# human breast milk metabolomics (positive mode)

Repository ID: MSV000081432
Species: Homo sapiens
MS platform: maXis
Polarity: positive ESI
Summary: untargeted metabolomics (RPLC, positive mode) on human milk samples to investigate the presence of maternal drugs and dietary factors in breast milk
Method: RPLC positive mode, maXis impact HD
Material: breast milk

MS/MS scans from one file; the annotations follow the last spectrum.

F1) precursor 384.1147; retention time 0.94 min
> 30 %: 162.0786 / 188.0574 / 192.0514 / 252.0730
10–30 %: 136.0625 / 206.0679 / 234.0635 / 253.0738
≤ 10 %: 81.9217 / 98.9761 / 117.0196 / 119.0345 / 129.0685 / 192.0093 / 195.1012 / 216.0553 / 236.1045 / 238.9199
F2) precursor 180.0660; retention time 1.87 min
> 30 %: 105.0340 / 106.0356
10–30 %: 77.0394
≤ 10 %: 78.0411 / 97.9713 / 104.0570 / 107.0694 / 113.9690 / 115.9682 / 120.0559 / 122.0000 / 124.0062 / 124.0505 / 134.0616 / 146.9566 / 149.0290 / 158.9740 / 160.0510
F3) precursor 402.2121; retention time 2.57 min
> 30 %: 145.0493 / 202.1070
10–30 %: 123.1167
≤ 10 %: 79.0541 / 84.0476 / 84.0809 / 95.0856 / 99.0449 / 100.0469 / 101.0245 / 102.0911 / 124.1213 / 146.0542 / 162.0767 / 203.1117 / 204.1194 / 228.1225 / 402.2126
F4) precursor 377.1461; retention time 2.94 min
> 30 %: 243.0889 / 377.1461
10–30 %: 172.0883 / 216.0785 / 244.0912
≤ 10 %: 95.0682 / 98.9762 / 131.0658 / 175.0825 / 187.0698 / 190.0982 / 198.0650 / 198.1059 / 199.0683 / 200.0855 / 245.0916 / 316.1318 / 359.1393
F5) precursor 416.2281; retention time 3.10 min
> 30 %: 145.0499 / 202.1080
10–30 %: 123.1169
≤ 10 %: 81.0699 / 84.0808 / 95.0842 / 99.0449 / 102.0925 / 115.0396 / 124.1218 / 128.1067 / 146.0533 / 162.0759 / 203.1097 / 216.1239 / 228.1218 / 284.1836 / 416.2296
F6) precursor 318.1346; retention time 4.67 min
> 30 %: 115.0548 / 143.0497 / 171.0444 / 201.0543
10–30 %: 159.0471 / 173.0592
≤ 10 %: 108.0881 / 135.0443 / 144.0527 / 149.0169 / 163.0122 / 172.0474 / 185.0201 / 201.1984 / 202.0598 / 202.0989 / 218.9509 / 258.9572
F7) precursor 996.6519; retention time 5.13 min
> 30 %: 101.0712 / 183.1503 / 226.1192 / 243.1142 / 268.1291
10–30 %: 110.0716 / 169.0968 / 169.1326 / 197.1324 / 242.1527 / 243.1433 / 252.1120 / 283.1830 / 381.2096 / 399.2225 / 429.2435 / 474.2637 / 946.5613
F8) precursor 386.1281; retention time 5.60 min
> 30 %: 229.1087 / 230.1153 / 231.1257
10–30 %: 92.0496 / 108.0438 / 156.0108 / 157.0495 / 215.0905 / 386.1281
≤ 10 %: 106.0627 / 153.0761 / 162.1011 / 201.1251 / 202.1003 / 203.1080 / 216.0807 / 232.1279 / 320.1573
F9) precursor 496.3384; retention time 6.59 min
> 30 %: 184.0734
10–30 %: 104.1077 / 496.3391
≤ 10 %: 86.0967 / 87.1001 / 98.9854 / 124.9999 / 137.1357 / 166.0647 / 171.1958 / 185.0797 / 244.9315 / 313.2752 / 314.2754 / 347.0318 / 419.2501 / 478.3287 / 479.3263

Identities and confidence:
F1 (384.1147): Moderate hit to S-N6-succinyladenosine, O=C(O)CC(Nc1ncnc2c1ncn2C1OC(CO)C(O)C1O)C(=O)O; C14H17N5O8 as [M+H]+. The formula is firmer than the structure. Compound class: Nucleosides, nucleotides, and analogues / Purine nucleosides.
Annotated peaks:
m/z 252.0730 C9H10N5O4+
m/z 162.0786 C7H8N5+
m/z 136.0625 C5H6N5+
F2 (180.0660): Ion formula C9H10NO3+; adduct and structure open. Confidence 1.00.
Annotated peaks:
m/z 134.0616 C8H8NO+
m/z 105.0340 C7H5O+
m/z 77.0394 C6H5+
F3 (402.2121): Ion C19H32NO8+, likely [M+H]+ of C19H31NO8; structure open. Class: Carboxylic acids and derivatives. Confidence 0.94.
Annotated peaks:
m/z 402.2126 C19H32NO8+ precursor
m/z 228.1225 C11H18NO4+
m/z 202.1070 C9H16NO4+
m/z 162.0767 C6H12NO4+
m/z 145.0493 C6H9O4+
m/z 123.1167 C9H15+
m/z 102.0911 C5H12NO+
m/z 84.0809 C5H10N+
Possible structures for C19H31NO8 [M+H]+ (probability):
CC1(C)CC(OC(=O)CCC(=O)O)CC(C)(C)N1CCOC(=O)CCC(=O)O (in silico): 0.22
none of these: 0.78
F4 (377.1461): Tentative: Riboflavin (C17H20N4O6, [M+H]+), Cc1cc2nc3c(O)nc(=O)nc-3n(CC(O)C(O)C(O)CO)c2cc1C, or a close isomer.
Annotated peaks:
m/z 377.1461 C17H21N4O6+ precursor
m/z 316.1318 C16H18N3O4+
m/z 216.0785 C11H10N3O2+
m/z 198.0650 C11H8N3O+
m/z 190.0982 C10H12N3O+
m/z 172.0883 C10H10N3+
F5 (416.2281): Ion C20H34NO8+, likely [M+H]+ of C20H33NO8; structure open. Confidence 0.93.
Annotated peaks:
m/z 416.2296 C20H34NO8+ precursor
m/z 228.1218 C11H18NO4+
m/z 216.1239 C10H18NO4+
m/z 202.1080 C9H16NO4+
m/z 162.0759 C6H12NO4+
m/z 145.0499 C6H9O4+
m/z 123.1169 C9H15+
m/z 115.0396 C5H7O3+
m/z 102.0925 C5H12NO+
m/z 99.0449 C5H7O2+
Possible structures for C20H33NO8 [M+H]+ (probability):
COC(=O)CCC(=O)OC1CC(C)(C)N(CCOC(=O)CCC(=O)O)C(C)(C)C1 (in silico): 0.21
none of these: 0.79
F6 (318.1346): Ion formula C17H20NO5+; adduct and structure open.
Annotated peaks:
m/z 201.0543 C12H9O3+
m/z 173.0592 C11H9O2+
m/z 171.0444 C11H7O2+
m/z 143.0497 C10H7O+
m/z 135.0443 C8H7O2+
m/z 115.0548 C9H7+
F7 (996.6519): Not annotated.
F8 (386.1281): Ion C18H20N5O3S+, likely [M+H]+ of C18H19N5O3S; structure open. Class: Benzene and substituted derivatives.
Annotated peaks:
m/z 386.1281 C18H20N5O3S+ precursor
m/z 231.1257 C12H15N4O+
m/z 229.1087 C12H13N4O+
m/z 215.0905 C14H15S+
m/z 203.1080 C13H15O2+
m/z 156.0108 C6H6NO2S+
m/z 153.0761 C6H9N4O+
m/z 108.0438 C6H6NO+
m/z 92.0496 C6H6N+
Possible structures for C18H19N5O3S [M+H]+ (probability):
Nc1ccc(S(=O)(=O)Nc2nc3ccccc3nc2N2CCOCC2)cc1: 0.11
none of these: 0.89
F9 (496.3384): Level 3: LPC 16:0 | C24H50NO7P | [M+H]+.
Annotated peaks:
m/z 496.3391 C24H51NO7P+ precursor
m/z 478.3287 C24H49NO6P+
m/z 313.2752 C19H37O3+
m/z 185.0797 C9H13O4+
m/z 184.0734 C5H15NO4P+
m/z 124.9999 C2H6O4P+
m/z 104.1077 C5H14NO+
m/z 98.9854 H4O4P+
